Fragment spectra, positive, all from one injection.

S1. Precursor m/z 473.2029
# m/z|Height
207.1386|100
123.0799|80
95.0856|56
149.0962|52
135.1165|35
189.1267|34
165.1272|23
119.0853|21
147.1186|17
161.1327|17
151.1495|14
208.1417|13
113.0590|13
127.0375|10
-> Likely formula C22H32O11 ([M+H]+, ion C22H33O11+). Observed at 222 s.
Assigned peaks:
95.0856 = C7H11+
113.0590 = C6H9O2+
119.0853 = C9H11+
123.0799 = C8H11O+
135.1165 = C10H15+
149.0962 = C10H13O+
161.1327 = C12H17+
165.1272 = C11H17O+
189.1267 = C13H17O+
207.1386 = C13H19O2+

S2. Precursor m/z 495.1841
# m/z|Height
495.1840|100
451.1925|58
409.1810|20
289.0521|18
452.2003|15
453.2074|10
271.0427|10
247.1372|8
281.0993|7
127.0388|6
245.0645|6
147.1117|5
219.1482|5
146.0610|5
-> Likely formula C22H32O11 ([M+Na]+, ion C22H32NaO11+). Observed at 222 s.
Assigned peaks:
127.0388 = C6H7O3+
245.0645 = C10H13O7+
271.0427 = C9H12NaO8+
281.0993 = C12H18NaO6+
289.0521 = C9H14NaO9+
451.1925 = C21H32NaO9+ (loss of CO2)
495.1840 = C22H32NaO11+ (precursor)

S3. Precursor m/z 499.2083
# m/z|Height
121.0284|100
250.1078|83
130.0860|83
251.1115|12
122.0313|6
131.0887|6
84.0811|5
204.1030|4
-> The ion is C26H31N2O8+. Observed at 229 s.
Assigned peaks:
84.0811 = C5H10N+
121.0284 = C7H5O2+
130.0860 = C6H12NO2+
250.1078 = C13H16NO4+

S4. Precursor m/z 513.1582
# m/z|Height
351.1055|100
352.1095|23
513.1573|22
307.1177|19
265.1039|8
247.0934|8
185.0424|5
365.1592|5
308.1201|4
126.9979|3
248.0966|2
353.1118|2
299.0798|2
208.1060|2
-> Likely formula C21H30O13 ([M+Na]+, ion C21H30NaO13+). Observed at 231 s.
Assigned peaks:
185.0424 = C6H10NaO5+
247.0934 = C12H16NaO4+
265.1039 = C12H18NaO5+
307.1177 = C16H19O6+
351.1055 = C15H20NaO8+
365.1592 = C19H25O7+
513.1573 = C21H30NaO13+ (precursor)

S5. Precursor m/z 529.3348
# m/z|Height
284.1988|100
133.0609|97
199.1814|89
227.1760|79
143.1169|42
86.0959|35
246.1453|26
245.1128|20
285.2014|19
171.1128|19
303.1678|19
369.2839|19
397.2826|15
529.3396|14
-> Likely formula C24H44N6O7 ([M+H]+, ion C24H45N6O7+). Observed at 237 s.
Assigned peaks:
86.0959 = C5H12N+
133.0609 = C4H9N2O3+
171.1128 = C8H15N2O2+
199.1814 = C11H23N2O+
227.1760 = C12H23N2O2+
245.1128 = C10H17N2O5+
246.1453 = C10H20N3O4+
529.3396 = C24H45N6O7+ (precursor)

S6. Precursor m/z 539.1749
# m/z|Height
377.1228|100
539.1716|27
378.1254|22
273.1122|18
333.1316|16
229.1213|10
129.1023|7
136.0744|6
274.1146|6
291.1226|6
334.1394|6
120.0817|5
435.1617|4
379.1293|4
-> Likely formula C23H32O13 ([M+Na]+, ion C23H32NaO13+). Observed at 251 s.
Assigned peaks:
229.1213 = C15H17O2+
273.1122 = C16H17O4+
291.1226 = C16H19O5+
333.1316 = C16H22NaO6+
377.1228 = C19H21O8+
435.1617 = C20H28NaO9+
539.1716 = C23H32NaO13+ (precursor)

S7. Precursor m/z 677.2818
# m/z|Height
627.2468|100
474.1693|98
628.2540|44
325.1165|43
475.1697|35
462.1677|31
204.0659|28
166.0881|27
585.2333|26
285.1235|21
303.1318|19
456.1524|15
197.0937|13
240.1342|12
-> Likely formula C35H40N4O10 ([M+H]+, ion C35H41N4O10+). Class: Tetrapyrroles and derivatives. Observed at 269 s.
Possible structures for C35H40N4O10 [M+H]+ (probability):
Ep-PxB-3, COC(=O)C1C(=O)c2c([nH]c(Cc3[nH]c(C=O)c(C)c3CCO)c2C)C1c1[nH]c(C=C2NC(=O)C(C(O)CO)=C2C)c(C)c1CCC(=O)O (in silico), p=11%
other, p=89%
Assigned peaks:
197.0937 = C12H11N3+•
204.0659 = C11H10NO3+
240.1342 = C11H18N3O3+
285.1235 = C16H17N2O3+
303.1318 = C13H21NO7+•
325.1165 = C15H19NO7+•
456.1524 = C23H24N2O8+•
474.1693 = C28H26O7+•
585.2333 = C32H33N4O7+ (loss of C3H8O3)
627.2468 = C34H35N4O8+ (loss of CH6O2)
628.2540 = C34H36N4O8+•

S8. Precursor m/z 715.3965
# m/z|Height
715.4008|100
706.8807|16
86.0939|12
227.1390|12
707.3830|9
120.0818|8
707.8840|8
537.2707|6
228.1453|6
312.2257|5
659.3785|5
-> Unassigned. Observed at 276 s.

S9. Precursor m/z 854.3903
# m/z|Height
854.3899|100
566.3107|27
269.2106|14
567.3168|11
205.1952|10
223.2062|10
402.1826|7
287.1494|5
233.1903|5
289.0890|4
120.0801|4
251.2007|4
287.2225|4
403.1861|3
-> No annotation. Observed at 278 s.

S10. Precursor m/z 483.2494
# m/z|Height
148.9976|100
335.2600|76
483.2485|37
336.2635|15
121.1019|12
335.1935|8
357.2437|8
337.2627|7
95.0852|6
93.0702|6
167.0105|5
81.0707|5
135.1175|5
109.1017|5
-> Likely formula C23H41O7P ([M+Na]+, ion C23H41NaO7P+). Class: Glycerophospholipids. Observed at 422 s.
Possible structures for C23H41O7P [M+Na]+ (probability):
CCC=CCC=CCC=CCCCCCCCC(=O)OCC(O)COP(=O)(O)OCC, p=43%
CCC=CCC=CCC=CCCCCCCCC(=O)OC(CO)COP(=O)(O)OCC (in silico), p=3%
other, p=54%
Assigned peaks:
81.0707 = C6H9+
93.0702 = C7H9+
95.0852 = C7H11+
109.1017 = C8H13+
121.1019 = C9H13+
135.1175 = C10H15+
148.9976 = C2H7NaO4P+
483.2485 = C23H41NaO7P+ (precursor)

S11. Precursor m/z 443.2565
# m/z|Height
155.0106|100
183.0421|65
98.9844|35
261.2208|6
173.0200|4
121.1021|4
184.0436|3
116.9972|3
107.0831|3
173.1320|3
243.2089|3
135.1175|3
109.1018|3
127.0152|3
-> Not annotated. Observed at 426 s.

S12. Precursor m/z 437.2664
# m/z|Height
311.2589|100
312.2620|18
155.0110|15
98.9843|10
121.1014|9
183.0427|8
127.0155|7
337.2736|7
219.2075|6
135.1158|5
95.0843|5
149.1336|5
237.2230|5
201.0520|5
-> Likely formula C21H41O7P ([M+H]+, ion C21H42O7P+). Class: Glycerophospholipids. Observed at 432 s.
Possible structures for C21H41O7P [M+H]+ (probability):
CCCCCCC=CCCCCCCCC(=O)OCC(O)COP(=O)(O)OCC (in silico), p=19%
other, p=81%
Assigned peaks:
98.9843 = H4O4P+
121.1014 = C9H13+
127.0155 = C2H8O4P+
135.1158 = C10H15+
155.0110 = C3H8O5P+
201.0520 = C5H14O6P+
311.2589 = C19H35O3+
337.2736 = C21H37O3+ (loss of H5O4P)

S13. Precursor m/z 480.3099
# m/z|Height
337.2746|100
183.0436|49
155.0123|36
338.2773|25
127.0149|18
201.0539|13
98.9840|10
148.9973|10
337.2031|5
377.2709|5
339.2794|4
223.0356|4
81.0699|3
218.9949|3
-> Likely formula C23H43O7P ([M+NH4]+, ion C23H47NO7P+). Class: Glycerophospholipids. Observed at 452 s.
Possible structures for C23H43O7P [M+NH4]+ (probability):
CCCCCC=CCC=CCCCCCCCC(=O)OCC(O)COP(=O)(O)OCC, p=49%
CCCCCC=CCC=CCCCCCCCC(=O)OC(CO)COP(=O)(O)OCC (in silico), p=4%
other, p=47%
Assigned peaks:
98.9840 = H4O4P+
127.0149 = C2H8O4P+
183.0436 = C12H7O2+
201.0539 = C12H9O3+
337.2746 = C21H37O3+

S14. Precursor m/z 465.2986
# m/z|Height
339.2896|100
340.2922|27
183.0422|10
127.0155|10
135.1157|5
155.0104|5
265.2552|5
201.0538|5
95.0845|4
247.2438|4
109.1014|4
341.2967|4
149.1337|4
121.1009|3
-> Likely formula C23H45O7P ([M+H]+, ion C23H46O7P+). Class: Glycerophospholipids. Observed at 477 s.
Possible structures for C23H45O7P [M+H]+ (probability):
CCCCCCCCC=CCCCCCCCC(=O)OCC(O)COP(=O)(O)OCC, p=48%
CCCCCCCCC=CCCCCCCCC(=O)OCC(O)COP(=O)(OC)OC, p=19%
other, p=33%
Assigned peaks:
95.0845 = C7H11+
109.1014 = C8H13+
127.0155 = C2H8O4P+
155.0104 = C3H8O5P+
183.0422 = C5H12O5P+
339.2896 = C21H39O3+

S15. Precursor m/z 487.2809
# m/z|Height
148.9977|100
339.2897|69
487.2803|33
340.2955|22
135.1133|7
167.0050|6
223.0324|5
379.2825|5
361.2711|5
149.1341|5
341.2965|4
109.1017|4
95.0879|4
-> Likely formula C23H45O7P ([M+Na]+, ion C23H45NaO7P+). Class: Glycerophospholipids. Observed at 477 s.
Possible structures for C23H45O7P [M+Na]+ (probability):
CCCCCCCCC=CCCCCCCCC(=O)OCC(O)COP(=O)(O)OCC, p=45%
CCCCCCCCC=CCCCCCCCC(=O)OCC(O)COP(=O)(OC)OC, p=25%
other, p=30%
Assigned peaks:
109.1017 = C8H13+
148.9977 = C2H7NaO4P+
339.2897 = C21H39O3+
361.2711 = C21H38NaO3+
487.2803 = C23H45NaO7P+ (precursor)

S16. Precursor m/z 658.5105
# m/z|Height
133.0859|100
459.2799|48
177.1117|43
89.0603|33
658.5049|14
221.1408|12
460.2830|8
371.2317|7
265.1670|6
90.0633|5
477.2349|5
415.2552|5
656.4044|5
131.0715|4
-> Likely formula C33H68O11 ([M+NH4]+, ion C33H72NO11+). Class: Organooxygen compounds. Observed at 485 s.
Possible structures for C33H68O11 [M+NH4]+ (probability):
CCCCCCCCCCCC(C)OCCOCCOCCOCCOCCOCCOCCOCCOCCOCCO, p=13%
C13-Alcohol-10-ethoxylate, CCCCCCCCCCCCCOCCOCCOCCOCCOCCOCCOCCOCCOCCOCCO, p=11%
other, p=76%
Assigned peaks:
89.0603 = C4H9O2+
133.0859 = C6H13O3+
177.1117 = C8H17O4+
221.1408 = C13H19NO2+•
415.2552 = C18H39O10+
459.2799 = C20H43O11+
658.5049 = C33H72NO11+ (precursor)

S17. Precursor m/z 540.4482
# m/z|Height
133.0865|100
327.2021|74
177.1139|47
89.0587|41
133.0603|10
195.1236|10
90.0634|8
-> The ion is C28H62NO8+. Class: Organooxygen compounds. Observed at 510 s.
Assigned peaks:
327.2021 = C14H31O8+

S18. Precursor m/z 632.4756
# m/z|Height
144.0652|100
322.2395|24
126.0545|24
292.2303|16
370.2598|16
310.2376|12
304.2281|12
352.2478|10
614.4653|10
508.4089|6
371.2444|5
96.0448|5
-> Likely formula C34H65NO9 ([M+H]+, ion C34H66NO9+). Observed at 536 s.
Possible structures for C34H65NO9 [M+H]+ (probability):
CCCCCCCCCCCC(O)CC(=O)NC1C(O)OC(CO)C(O)C1OC(=O)CC(O)CCCCCCCCCCC (in silico), p=12%
CCCCCCCCCCCC(O)CC(=O)OC(CCCCCCCCCCC)CC(=O)NC(C=O)C(O)C(O)C(O)CO, p=8%
other, p=80%
Assigned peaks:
96.0448 = C5H6NO+
126.0545 = C6H8NO2+
144.0652 = C6H10NO3+
304.2281 = C19H30NO2+
310.2376 = C18H32NO3+
370.2598 = C20H36NO5+
371.2444 = C20H35O6+
614.4653 = C34H64NO8+ (loss of H2O)

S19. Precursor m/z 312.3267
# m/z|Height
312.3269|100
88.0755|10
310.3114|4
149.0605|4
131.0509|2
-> The ion is C20H42NO+. Observed at 565 s.
Assigned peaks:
88.0755 = C4H10NO+
312.3269 = C20H42NO+ (precursor)

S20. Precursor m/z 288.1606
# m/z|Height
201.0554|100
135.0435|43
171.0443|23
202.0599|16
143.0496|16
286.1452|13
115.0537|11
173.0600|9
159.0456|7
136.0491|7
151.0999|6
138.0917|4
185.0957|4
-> The ion is C17H22NO3+. Class: Benzodioxoles. Observed at 568 s.
Assigned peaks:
115.0537 = C9H7+
135.0435 = C8H7O2+
138.0917 = C8H12NO+
143.0496 = C10H7O+
171.0443 = C11H7O2+
173.0600 = C11H9O2+
185.0957 = C13H13O+
201.0554 = C12H9O3+ (loss of C5H13N)

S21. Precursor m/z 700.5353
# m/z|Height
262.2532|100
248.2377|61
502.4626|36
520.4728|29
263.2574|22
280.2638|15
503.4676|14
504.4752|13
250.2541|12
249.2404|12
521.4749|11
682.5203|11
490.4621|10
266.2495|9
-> Lipid HexCer 33:2;O3 (C39H73NO9, [M+H]+); chains and positions are not fixed. Observed at 583 s.
Assigned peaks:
248.2377 = C17H30N+
262.2532 = C18H32N+
280.2638 = C18H34NO+
490.4621 = C32H60NO2+
502.4626 = C33H60NO2+
504.4752 = C33H62NO2+
520.4728 = C33H62NO3+

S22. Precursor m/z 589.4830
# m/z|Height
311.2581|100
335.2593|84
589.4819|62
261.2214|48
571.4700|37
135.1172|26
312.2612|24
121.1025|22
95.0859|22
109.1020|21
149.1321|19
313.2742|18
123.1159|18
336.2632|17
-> The ion is C37H65O5+. Class: Glycerolipids. Observed at 590 s.
Assigned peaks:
95.0859 = C7H11+
109.1020 = C8H13+
123.1159 = C9H15+
135.1172 = C10H15+
149.1321 = C11H17+
261.2214 = C18H29O+
311.2581 = C19H35O3+
313.2742 = C19H37O3+
335.2593 = C21H35O3+
571.4700 = C37H63O4+ (loss of H2O)
589.4819 = C37H65O5+ (precursor)

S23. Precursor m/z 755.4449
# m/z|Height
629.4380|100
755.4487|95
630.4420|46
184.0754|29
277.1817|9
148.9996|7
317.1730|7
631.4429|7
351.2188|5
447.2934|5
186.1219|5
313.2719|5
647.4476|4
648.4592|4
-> No annotation. Observed at 594 s.

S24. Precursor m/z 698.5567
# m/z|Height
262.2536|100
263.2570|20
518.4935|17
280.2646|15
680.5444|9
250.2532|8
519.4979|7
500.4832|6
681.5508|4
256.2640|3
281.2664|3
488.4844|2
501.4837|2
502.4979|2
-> Likely formula C40H75NO8 ([M+H]+, ion C40H76NO8+). Class: Sphingolipids. Observed at 611 s.
Assigned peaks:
250.2532 = C17H32N+
262.2536 = C18H32N+
280.2646 = C18H34NO+
500.4832 = C34H62NO+
518.4935 = C34H64NO2+
680.5444 = C40H74NO7+ (loss of H2O)

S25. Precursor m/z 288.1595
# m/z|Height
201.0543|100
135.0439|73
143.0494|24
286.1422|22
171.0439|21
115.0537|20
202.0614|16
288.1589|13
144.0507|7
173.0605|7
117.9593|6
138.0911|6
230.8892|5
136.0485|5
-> The ion is C17H22NO3+. Class: Benzodioxoles. Observed at 620 s.
Assigned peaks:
115.0537 = C9H7+
135.0439 = C8H7O2+
138.0911 = C8H12NO+
143.0494 = C10H7O+
171.0439 = C11H7O2+
173.0605 = C11H9O2+
201.0543 = C12H9O3+ (loss of C5H13N)
288.1589 = C17H22NO3+ (precursor)

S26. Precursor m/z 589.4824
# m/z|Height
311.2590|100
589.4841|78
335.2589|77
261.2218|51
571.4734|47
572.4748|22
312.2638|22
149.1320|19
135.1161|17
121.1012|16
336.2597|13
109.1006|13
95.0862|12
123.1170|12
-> The ion is C37H65O5+. Class: Glycerolipids. Observed at 624 s.
Assigned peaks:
95.0862 = C7H11+
109.1006 = C8H13+
121.1012 = C9H13+
123.1170 = C9H15+
135.1161 = C10H15+
149.1320 = C11H17+
261.2218 = C18H29O+
311.2590 = C19H35O3+
335.2589 = C21H35O3+
571.4734 = C37H63O4+ (loss of H2O)
589.4841 = C37H65O5+ (precursor)

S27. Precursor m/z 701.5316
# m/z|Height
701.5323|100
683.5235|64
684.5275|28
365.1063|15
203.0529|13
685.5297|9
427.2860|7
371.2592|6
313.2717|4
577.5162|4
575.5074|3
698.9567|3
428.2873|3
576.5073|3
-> No confident match or formula. Observed at 667 s.

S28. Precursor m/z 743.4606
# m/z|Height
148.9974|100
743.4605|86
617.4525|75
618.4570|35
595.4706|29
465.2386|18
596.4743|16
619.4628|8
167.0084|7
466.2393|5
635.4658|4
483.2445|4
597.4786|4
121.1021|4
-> Likely formula C41H69O8P ([M+Na]+, ion C41H69NaO8P+). Class: Glycerophospholipids. Observed at 773 s.
Possible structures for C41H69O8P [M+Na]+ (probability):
CCC=CCC=CCC=CCCCCCCCC(=O)OCC(COP(=O)(O)OCC)OC(=O)CCCCCCCC=CCC=CCC=CCC, p=52%
CCC=CCC=CCC=CCCCCCCCCCC(=O)OC(COC(=O)CCCCCC=CCC=CCC=CCC)COP(=O)(O)OCC, p=11%
other, p=37%
Assigned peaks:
148.9974 = C2H7NaO4P+
167.0084 = C2H9NaO5P+
743.4605 = C41H69NaO8P+ (precursor)

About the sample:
Source given for the study: food metagenome
Instrument: maXis
Study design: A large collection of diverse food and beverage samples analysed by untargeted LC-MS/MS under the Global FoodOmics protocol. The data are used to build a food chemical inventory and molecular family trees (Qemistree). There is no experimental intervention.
Sample: material: Cantelope; method: dilution 1x
Project: GFOP - subsets - Qemistree
Tags: food, global foodomics
MassIVE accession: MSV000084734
